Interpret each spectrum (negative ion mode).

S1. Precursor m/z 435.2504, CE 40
#1 (267.2328; 999) <C17H31O2->
#2 (435.2532; 215) <C21H40O7P- precursor>
#3 (78.9579; 93) <O3P->
#4 (227.2024; 66)
#5 (268.2362; 59)
#6 (110.9843; 46) <CH4O4P->
#7 (167.0108; 46) <C4H8O5P->
#8 (267.1982; 34)
#9 (152.9946; 23)
[M-H]- of LPA 18:1, C21H41O7P. Retention time: 509 s.

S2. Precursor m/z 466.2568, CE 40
#1 (227.2013; 999) <C14H27O2->
#2 (466.2572; 452) <C21H41NO8P- precursor>
#3 (78.9578; 152) <O3P->
#4 (152.9948; 123) <C3H6O5P->
#5 (238.0474; 51) <C7H13NO6P->
#6 (228.2049; 44)
#7 (269.2127; 37)
Likely formula C21H42NO8P ([M-H]-, ion C21H41NO8P-). Retention time: 509 s.

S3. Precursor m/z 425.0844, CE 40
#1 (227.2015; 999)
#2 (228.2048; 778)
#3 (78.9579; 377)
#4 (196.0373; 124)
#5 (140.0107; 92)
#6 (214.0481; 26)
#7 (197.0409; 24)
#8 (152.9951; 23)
No annotation. Retention time: 509 s.

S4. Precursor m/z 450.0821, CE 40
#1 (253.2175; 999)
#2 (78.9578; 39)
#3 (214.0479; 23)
Not annotated. Retention time: 509 s.

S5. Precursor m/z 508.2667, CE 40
#1 (152.9948; 999) <C3H6O5P->
#2 (78.9578; 406) <O3P->
#3 (407.2197; 244) <C19H36O7P->
#4 (253.2168; 170) <C16H29O2->
#5 (508.2741; 151)
#6 (96.9684; 53) <H2O4P->
#7 (450.2606; 51) <C21H41NO7P- (loss of C2H2O2)>
#8 (171.0052; 34)
Composition C23H43NO9P-; not identified further. Retention time: 511 s.

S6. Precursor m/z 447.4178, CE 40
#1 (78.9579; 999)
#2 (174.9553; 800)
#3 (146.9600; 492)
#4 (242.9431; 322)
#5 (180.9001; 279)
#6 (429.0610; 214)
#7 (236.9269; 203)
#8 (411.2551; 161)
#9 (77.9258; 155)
No annotation. Retention time: 509 s.

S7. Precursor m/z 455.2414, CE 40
#1 (227.2013; 999) <C14H27O2->
#2 (455.2411; 348) <C20H40O9P- precursor>
#3 (152.9947; 125) <C3H6O5P->
#4 (228.2048; 55)
#5 (78.9577; 47) <O3P->
#6 (227.0319; 28)
Lipid: LPG 14:0 (C20H41O9P, [M-H]-). Retention time: 510 s.

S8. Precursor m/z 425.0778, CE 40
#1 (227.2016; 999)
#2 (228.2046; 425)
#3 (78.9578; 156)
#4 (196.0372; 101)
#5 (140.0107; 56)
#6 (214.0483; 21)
No confident match or formula. Retention time: 510 s.

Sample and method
Sample origin: Edwardsiella tarda
MS platform: Agilent 6470A
Sample: material: Bacterial cells; treatment: control (no arginine); medium: M9 minimal medium; time: 5 h; strain: ATCC 15947; chromatography: Normal phase; Agilent ZORBAX Eclipse Plus C18 (100 x 2.1 mm, 3.5 µm)
Project: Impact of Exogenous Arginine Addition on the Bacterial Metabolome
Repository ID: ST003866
